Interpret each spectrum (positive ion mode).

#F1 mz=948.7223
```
mz: 133.0859 intensity: 100 ann: C6H13O3+
mz: 177.1121 intensity: 27 ann: C8H17O4+
mz: 117.0910 intensity: 18 ann: C6H13O2+
mz: 97.1013 intensity: 10 ann: C7H13+
mz: 131.0703 intensity: 6 ann: C6H11O3+
mz: 111.1171 intensity: 5 ann: C8H15+
mz: 175.0967 intensity: 3
mz: 221.1397 intensity: 3
mz: 125.1323 intensity: 3
mz: 159.1005 intensity: 2
```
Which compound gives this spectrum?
C48H102NO16+; most likely C48H98O16 as [M+NH4]+. No structure assigned. Eluted at 1804 s.
Structure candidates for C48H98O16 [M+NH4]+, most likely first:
- 0.60 CCCCCCCCCCCCCCCCCCOCCOCCOCCOCCOCCOCCOCCOCCOCCOCCOCCOCCOCCOCCOCCO
- 0.40 not listed

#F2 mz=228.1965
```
mz: 175.1482 intensity: 100 ann: C13H19+ loss of 2 H2O + NH3
mz: 193.1588 intensity: 59 ann: C13H21O+ loss of H2O + NH3
mz: 210.1854 intensity: 57 ann: C13H24NO+ loss of H2O
mz: 228.1958 intensity: 55 ann: C13H26NO2+ precursor
mz: 95.0858 intensity: 50 ann: C7H11+
mz: 109.1014 intensity: 50 ann: C8H13+
mz: 211.1694 intensity: 26 ann: C13H23O2+ loss of NH3
mz: 97.1014 intensity: 19 ann: C7H13+
mz: 133.1014 intensity: 19 ann: C10H13+ loss of C3H13NO2
mz: 151.1483 intensity: 16 ann: C11H19+ loss of C2H7NO2
mz: 119.0857 intensity: 14 ann: C9H11+
mz: 147.1170 intensity: 12 ann: C11H15+ loss of C2H11NO2
mz: 137.0962 intensity: 12
mz: 111.0806 intensity: 9 ann: C7H11O+
mz: 123.1170 intensity: 8 ann: C9H15+
mz: 149.1326 intensity: 8 ann: C11H17+ loss of C2H9NO2
mz: 135.1170 intensity: 7 ann: C10H15+ loss of C3H11NO2
mz: 151.1120 intensity: 6 ann: C10H15O+ loss of C3H11NO
```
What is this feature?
The ion is C13H26NO2+. Eluted at 1582 s.

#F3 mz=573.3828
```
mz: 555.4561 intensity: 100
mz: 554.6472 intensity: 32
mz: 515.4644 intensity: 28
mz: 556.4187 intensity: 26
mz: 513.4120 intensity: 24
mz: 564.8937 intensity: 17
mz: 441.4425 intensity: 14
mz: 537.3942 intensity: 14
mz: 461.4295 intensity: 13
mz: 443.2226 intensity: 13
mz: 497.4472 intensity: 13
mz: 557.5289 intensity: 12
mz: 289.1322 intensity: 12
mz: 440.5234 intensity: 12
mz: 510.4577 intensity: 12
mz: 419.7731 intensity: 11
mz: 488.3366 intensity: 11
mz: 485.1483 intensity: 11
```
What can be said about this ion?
No confident match or formula. Eluted at 1894 s.

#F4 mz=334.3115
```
mz: 334.3105 intensity: 100 ann: C22H40NO+ precursor
mz: 127.1118 intensity: 47 ann: C8H15O+
mz: 155.1431 intensity: 27 ann: C10H19O+
mz: 141.1274 intensity: 22 ann: C9H17O+
mz: 109.1013 intensity: 21 ann: C8H13+
mz: 95.0857 intensity: 15 ann: C7H11+
mz: 316.2999 intensity: 15 ann: C22H38N+ loss of H2O
mz: 91.0544 intensity: 15 ann: C7H7+
mz: 123.1170 intensity: 12 ann: C9H15+
mz: 169.1587 intensity: 10 ann: C11H21O+
mz: 180.1746 intensity: 9 ann: C12H22N+
mz: 306.3155 intensity: 9 ann: C21H40N+ loss of CO
mz: 194.1903 intensity: 6 ann: C13H24N+
mz: 218.1903 intensity: 5 ann: C15H24N+
mz: 204.1747 intensity: 5 ann: C14H22N+
mz: 97.1013 intensity: 4 ann: C7H13+
mz: 137.1325 intensity: 4 ann: C10H17+
mz: 168.1383 intensity: 4 ann: C10H18NO+
```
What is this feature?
The ion is C22H40NO+. Eluted at 1519 s.

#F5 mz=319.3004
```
mz: 319.3000 intensity: 100 ann: C22H39O+ precursor
mz: 95.0858 intensity: 16 ann: C7H11+
mz: 109.1014 intensity: 15 ann: C8H13+
mz: 301.2894 intensity: 12 ann: C22H37+ loss of H2O
mz: 123.1171 intensity: 11 ann: C9H15+
mz: 137.1326 intensity: 8 ann: C10H17+
mz: 151.1483 intensity: 5 ann: C11H19+
mz: 135.1171 intensity: 4 ann: C10H15+
mz: 121.1014 intensity: 4 ann: C9H13+
mz: 149.1327 intensity: 3 ann: C11H17+
mz: 97.1014 intensity: 3 ann: C7H13+
mz: 165.1639 intensity: 3 ann: C12H21+
mz: 235.2061 intensity: 2
mz: 263.2375 intensity: 2 ann: C18H31O+ loss of C4H8
mz: 249.2216 intensity: 2
mz: 161.1328 intensity: 2 ann: C12H17+
mz: 107.0856 intensity: 2 ann: C8H11+
mz: 175.1481 intensity: 2 ann: C13H19+
```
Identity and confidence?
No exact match. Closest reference: FA 18:2 ([M+H-H2O]+ 263.2369), shifted by +56.0626 (+C4H8). Ion formula C22H39O+. Most simply C4H8 more (longer chain), position undetermined. Eluted at 1918 s.

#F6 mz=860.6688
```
mz: 133.0860 intensity: 100 ann: C6H13O3+
mz: 177.1121 intensity: 22 ann: C8H17O4+
mz: 117.0911 intensity: 14 ann: C6H13O2+
mz: 97.1013 intensity: 10 ann: C7H13+
mz: 207.9981 intensity: 9
mz: 111.1170 intensity: 6 ann: C8H15+
mz: 131.0703 intensity: 5 ann: C6H11O3+
mz: 184.0738 intensity: 4
mz: 175.0962 intensity: 3
mz: 675.5283 intensity: 3
mz: 773.5067 intensity: 2
mz: 161.1171 intensity: 2
mz: 113.1326 intensity: 2
```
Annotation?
C44H94NO14+; most likely C44H90O14 as [M+NH4]+. No structure assigned. Eluted at 1862 s.
Structure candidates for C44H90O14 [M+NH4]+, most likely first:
- 0.53 CCCCCCCCCCCCCCCCCCOCCOCCOCCOCCOCCOCCOCCOCCOCCOCCOCCOCCOCCO
- 0.47 not listed

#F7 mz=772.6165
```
mz: 133.0860 intensity: 100 ann: C6H13O3+
mz: 177.1121 intensity: 26 ann: C8H17O4+
mz: 184.0733 intensity: 18 ann: C9H12O4+•
mz: 117.0910 intensity: 13 ann: C6H13O2+
mz: 97.1013 intensity: 9 ann: C7H13+
mz: 111.1171 intensity: 6 ann: C8H15+
mz: 131.0702 intensity: 5 ann: C6H11O3+
mz: 175.0966 intensity: 4
mz: 221.1386 intensity: 3
mz: 99.1169 intensity: 3
mz: 125.1322 intensity: 3
```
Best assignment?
C40H86NO12+; most likely C40H82O12 as [M+NH4]+. No structure assigned. Class: Organooxygen compounds. Eluted at 1919 s.
Structure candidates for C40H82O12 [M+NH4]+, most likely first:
- 0.59 CCCCCCCCCCCCCCCCCCOCCOCCOCCOCCOCCOCCOCCOCCOCCOCCOCCO
- 0.41 not listed

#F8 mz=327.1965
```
mz: 327.1958 intensity: 100 ann: C21H27O3+ precursor
mz: 215.0703 intensity: 53 ann: C13H11O3+
mz: 137.0234 intensity: 16 ann: C7H5O3+
mz: 105.0337 intensity: 7 ann: C7H5O+
mz: 249.1487 intensity: 6 ann: C15H21O3+ loss of C6H6
```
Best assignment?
Octabenzone, CCCCCCCCOc1ccc(C(=O)c2ccccc2)c(O)c1 or a close isomer (C21H26O3, [M+H]+). Class: Benzene and substituted derivatives. Eluted at 1711 s.
Structure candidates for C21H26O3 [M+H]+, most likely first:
- 0.47 Octabenzone, CCCCCCCCOc1ccc(C(=O)c2ccccc2)c(O)c1
- 0.53 not listed

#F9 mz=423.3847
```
mz: 405.3731 intensity: 100 ann: C27H49O2+ loss of H2O
mz: 109.1014 intensity: 64 ann: C8H13+
mz: 123.1170 intensity: 43 ann: C9H15+
mz: 151.1483 intensity: 40 ann: C11H19+
mz: 137.1326 intensity: 25 ann: C10H17+
mz: 95.0857 intensity: 25 ann: C7H11+
mz: 387.3629 intensity: 19 ann: C27H47O+ loss of 2 H2O
mz: 111.1171 intensity: 19 ann: C8H15+
mz: 97.1014 intensity: 18 ann: C7H13+
mz: 163.1483 intensity: 17 ann: C12H19+
mz: 191.1796 intensity: 15 ann: C14H23+
mz: 149.1327 intensity: 14 ann: C11H17+
mz: 111.0807 intensity: 13 ann: C7H11O+
mz: 139.1118 intensity: 11 ann: C9H15O+
mz: 121.1014 intensity: 11 ann: C9H13+
mz: 165.1639 intensity: 11 ann: C12H21+
mz: 177.1639 intensity: 10 ann: C13H21+
mz: 125.1326 intensity: 9 ann: C9H17+
```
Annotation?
The ion is C27H51O3+. Eluted at 1521 s.

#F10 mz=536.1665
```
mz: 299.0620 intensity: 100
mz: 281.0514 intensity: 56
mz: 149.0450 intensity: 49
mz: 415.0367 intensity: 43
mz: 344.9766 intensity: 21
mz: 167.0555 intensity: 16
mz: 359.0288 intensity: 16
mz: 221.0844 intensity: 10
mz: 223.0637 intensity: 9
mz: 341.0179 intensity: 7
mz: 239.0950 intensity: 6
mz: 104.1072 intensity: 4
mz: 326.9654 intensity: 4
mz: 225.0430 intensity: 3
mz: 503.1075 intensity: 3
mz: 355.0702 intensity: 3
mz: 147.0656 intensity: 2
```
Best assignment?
Not annotated. Eluted at 1961 s.

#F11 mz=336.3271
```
mz: 336.3265 intensity: 100 ann: C22H42NO+ precursor
mz: 97.1014 intensity: 29 ann: C7H13+
mz: 111.1171 intensity: 14 ann: C8H15+
mz: 152.1434 intensity: 12 ann: C10H18N+
mz: 138.1278 intensity: 12 ann: C9H16N+
mz: 180.1747 intensity: 11 ann: C12H22N+
mz: 166.1591 intensity: 10 ann: C11H20N+
mz: 164.1435 intensity: 10 ann: C11H18N+
mz: 178.1591 intensity: 10 ann: C12H20N+
mz: 192.1747 intensity: 10 ann: C13H22N+
mz: 124.1122 intensity: 9 ann: C8H14N+
mz: 150.1278 intensity: 8 ann: C10H16N+
mz: 206.1903 intensity: 7 ann: C14H24N+
mz: 133.1013 intensity: 7 ann: C10H13+
mz: 110.0966 intensity: 6 ann: C7H12N+
mz: 147.1170 intensity: 6 ann: C11H15+
mz: 194.1904 intensity: 5 ann: C13H24N+
mz: 119.0857 intensity: 5 ann: C9H11+
```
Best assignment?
C22H42NO+; most likely C22H41NO as [M+H]+. No structure assigned. Eluted at 1767 s.

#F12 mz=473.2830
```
mz: 417.2192 intensity: 100 ann: C24H34O4P+ loss of C4H8
mz: 361.1570 intensity: 59 ann: C20H26O4P+
mz: 473.2822 intensity: 11 ann: C28H42O4P+ precursor
mz: 305.0942 intensity: 10 ann: C16H18O4P+
mz: 319.1100 intensity: 4
mz: 363.1725 intensity: 4
mz: 375.1725 intensity: 2
```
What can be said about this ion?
C28H42O4P+; most likely C28H41O4P as [M+H]+. No structure assigned. Eluted at 1744 s.
Structure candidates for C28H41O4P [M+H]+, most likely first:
- 0.40 CC(C)(C)c1cc2c(c(C(C)(C)C)c1)OP(=O)(O)Oc1c-2cc(C(C)(C)C)cc1C(C)(C)C
- 0.03 CCCc1cc2c(c(C(C)(C)C)c1)OP(=O)(O)Oc1c(cc(CCC)cc1C(C)(C)C)CC2
- 0.57 not listed

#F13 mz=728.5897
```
mz: 133.0860 intensity: 100
mz: 177.1120 intensity: 27
mz: 117.0911 intensity: 11 ann: C6H13O2+
mz: 97.1013 intensity: 9 ann: C7H13+
mz: 111.1170 intensity: 7 ann: C8H15+
mz: 184.0735 intensity: 5
mz: 131.0704 intensity: 4 ann: C6H11O3+
mz: 221.1382 intensity: 2
```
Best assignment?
C38H82NO11+; most likely C38H78O11 as [M+NH4]+. No structure assigned. Class: Organooxygen compounds. Eluted at 1954 s.
Structure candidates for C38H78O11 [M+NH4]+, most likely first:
- 0.61 CCCCCCCCCCCCCCCCCCOCCOCCOCCOCCOCCOCCOCCOCCOCCOCCO
- 0.39 not listed

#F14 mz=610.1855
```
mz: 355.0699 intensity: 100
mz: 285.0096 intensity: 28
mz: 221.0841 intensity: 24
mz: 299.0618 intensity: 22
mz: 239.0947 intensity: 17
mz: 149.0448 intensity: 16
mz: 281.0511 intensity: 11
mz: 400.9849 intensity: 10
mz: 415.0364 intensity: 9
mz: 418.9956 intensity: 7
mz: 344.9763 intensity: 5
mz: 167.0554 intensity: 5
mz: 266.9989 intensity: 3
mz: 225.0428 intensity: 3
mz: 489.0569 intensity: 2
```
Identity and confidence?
No confident match or formula. Eluted at 1592 s.

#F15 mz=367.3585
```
mz: 109.1013 intensity: 100 ann: C8H13+
mz: 123.1169 intensity: 93 ann: C9H15+
mz: 95.0856 intensity: 63 ann: C7H11+
mz: 97.1013 intensity: 52 ann: C7H13+
mz: 137.1323 intensity: 49 ann: C10H17+
mz: 111.1169 intensity: 45 ann: C8H15+
mz: 151.1480 intensity: 33 ann: C11H19+
mz: 322.3108 intensity: 26
mz: 149.1324 intensity: 24 ann: C11H17+
mz: 135.1170 intensity: 23 ann: C10H15+
mz: 121.1009 intensity: 20 ann: C9H13+
mz: 163.1483 intensity: 18 ann: C12H19+
mz: 107.0856 intensity: 17 ann: C8H11+
mz: 165.1637 intensity: 16 ann: C12H21+
mz: 177.1634 intensity: 13 ann: C13H21+
mz: 191.1794 intensity: 12 ann: C14H23+
mz: 125.1324 intensity: 11 ann: C9H17+
mz: 265.1399 intensity: 9
```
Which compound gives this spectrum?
C24H47O2+; most likely C24H46O2 as [M+H]+. No structure assigned. Eluted at 1671 s.

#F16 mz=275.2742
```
mz: 275.2735 intensity: 100 ann: C20H35+ precursor
mz: 135.1169 intensity: 17 ann: C10H15+
mz: 149.1325 intensity: 14 ann: C11H17+
mz: 121.1013 intensity: 11 ann: C9H13+
mz: 163.1482 intensity: 8 ann: C12H19+
mz: 177.1638 intensity: 6 ann: C13H21+ loss of C7H14
mz: 95.0857 intensity: 5 ann: C7H11+
mz: 109.1013 intensity: 5 ann: C8H13+
mz: 191.1794 intensity: 4 ann: C14H23+ loss of C6H12
mz: 107.0857 intensity: 4 ann: C8H11+
mz: 205.1951 intensity: 4 ann: C15H25+ loss of C5H10
mz: 219.2107 intensity: 3 ann: C16H27+ loss of C4H8
mz: 123.1169 intensity: 3 ann: C9H15+
mz: 93.0700 intensity: 2 ann: C7H9+
mz: 193.1949 intensity: 2 ann: C14H25+ loss of C6H10
mz: 233.2261 intensity: 2 ann: C17H29+ loss of C3H6
mz: 97.1013 intensity: 2 ann: C7H13+
mz: 137.1324 intensity: 2 ann: C10H17+
```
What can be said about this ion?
The ion is C20H35+. Class: Unsaturated hydrocarbons. Eluted at 1826 s.

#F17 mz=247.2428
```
mz: 247.2421 intensity: 100 ann: C18H31+ precursor
mz: 135.1170 intensity: 31 ann: C10H15+
mz: 149.1326 intensity: 22 ann: C11H17+ loss of C7H14
mz: 121.1013 intensity: 21 ann: C9H13+
mz: 163.1482 intensity: 14 ann: C12H19+ loss of C6H12
mz: 177.1639 intensity: 10 ann: C13H21+ loss of C5H10
mz: 95.0857 intensity: 9 ann: C7H11+
mz: 107.0857 intensity: 9 ann: C8H11+
mz: 191.1795 intensity: 7 ann: C14H23+ loss of C4H8
mz: 109.1013 intensity: 7 ann: C8H13+
mz: 93.0700 intensity: 6 ann: C7H9+
mz: 123.1170 intensity: 4 ann: C9H15+
mz: 165.1639 intensity: 4 ann: C12H21+ loss of C6H10
mz: 205.1954 intensity: 3 ann: C15H25+ loss of C3H6
mz: 137.1326 intensity: 3 ann: C10H17+
mz: 151.1482 intensity: 3 ann: C11H19+ loss of C7H12
mz: 97.1013 intensity: 2 ann: C7H13+
mz: 179.1798 intensity: 2 ann: C13H23+ loss of C5H8
```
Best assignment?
The ion is C18H31+. Eluted at 1550 s.

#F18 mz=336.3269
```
mz: 319.2999 intensity: 100 ann: C22H39O+ loss of NH3
mz: 336.3266 intensity: 91 ann: C22H42NO+ precursor
mz: 301.2892 intensity: 55 ann: C22H37+ loss of H2O + NH3
mz: 95.0857 intensity: 19 ann: C7H11+
mz: 109.1013 intensity: 18 ann: C8H13+
mz: 123.1170 intensity: 14 ann: C9H15+
mz: 97.1014 intensity: 14 ann: C7H13+
mz: 135.1169 intensity: 11 ann: C10H15+
mz: 121.1013 intensity: 9 ann: C9H13+
mz: 149.1326 intensity: 9 ann: C11H17+
mz: 137.1326 intensity: 9 ann: C10H17+
mz: 128.1072 intensity: 9 ann: C7H14NO+
mz: 111.1171 intensity: 9 ann: C8H15+
mz: 114.0915 intensity: 9 ann: C6H12NO+
mz: 161.1326 intensity: 8 ann: C12H17+
mz: 175.1481 intensity: 8 ann: C13H19+
mz: 142.1228 intensity: 8 ann: C8H16NO+
mz: 156.1384 intensity: 7 ann: C9H18NO+
```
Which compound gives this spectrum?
The ion is C22H42NO+. Eluted at 1910 s.

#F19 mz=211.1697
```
mz: 211.1698 intensity: 100 ann: C13H23O2+ precursor
mz: 175.1482 intensity: 27 ann: C13H19+ loss of 2 H2O
mz: 109.1013 intensity: 26 ann: C8H13+
mz: 95.0858 intensity: 21 ann: C7H11+
mz: 193.1591 intensity: 20 ann: C13H21O+ loss of H2O
mz: 151.1120 intensity: 17 ann: C10H15O+ loss of C3H8O
mz: 97.0650 intensity: 12 ann: C6H9O+
mz: 133.1015 intensity: 11 ann: C10H13+ loss of C3H10O2
mz: 193.1225 intensity: 10
mz: 147.1169 intensity: 8 ann: C11H15+ loss of C2H8O2
mz: 123.0806 intensity: 8 ann: C8H11O+ loss of C5H12O
mz: 119.0857 intensity: 6
mz: 111.0807 intensity: 6 ann: C7H11O+
mz: 123.1172 intensity: 6 ann: C9H15+ loss of C4H8O2
mz: 137.0961 intensity: 6 ann: C9H13O+ loss of C4H10O
mz: 165.1643 intensity: 6 ann: C12H21+ loss of CH2O2
mz: 109.0649 intensity: 6 ann: C7H9O+
mz: 97.1014 intensity: 5 ann: C7H13+
```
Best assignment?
Tentative composition C13H23O2+. Eluted at 1609 s.

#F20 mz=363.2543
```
mz: 149.0234 intensity: 100 ann: C8H5O3+
mz: 116.0531 intensity: 12
mz: 123.1169 intensity: 11 ann: C9H15+
mz: 109.1014 intensity: 10 ann: C8H13+
mz: 95.0856 intensity: 7 ann: C7H11+
mz: 137.1326 intensity: 5 ann: C10H17+
mz: 153.0910 intensity: 5 ann: C9H13O2+
mz: 135.1170 intensity: 5 ann: C10H15+
mz: 121.1010 intensity: 5 ann: C9H13+
mz: 345.3169 intensity: 4
mz: 111.1168 intensity: 4
mz: 117.0565 intensity: 4
mz: 123.0804 intensity: 4
mz: 97.1013 intensity: 4
mz: 137.0962 intensity: 3
mz: 107.0859 intensity: 3
mz: 149.1335 intensity: 3
mz: 209.1535 intensity: 3
```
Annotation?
C22H35O4+; most likely C22H34O4 as [M+H]+. No structure assigned. Class: Benzene and substituted derivatives. Eluted at 1648 s.

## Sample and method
Sample origin: Homo sapiens
Acquired on: LTQ Orbitrap Velos
Run details: material: primary lung fibroblasts; method: lipidomics LC-MS/MS, HSST3 column, positive mode; treatment: icMERS-CoV infection; time: 0 h
Title: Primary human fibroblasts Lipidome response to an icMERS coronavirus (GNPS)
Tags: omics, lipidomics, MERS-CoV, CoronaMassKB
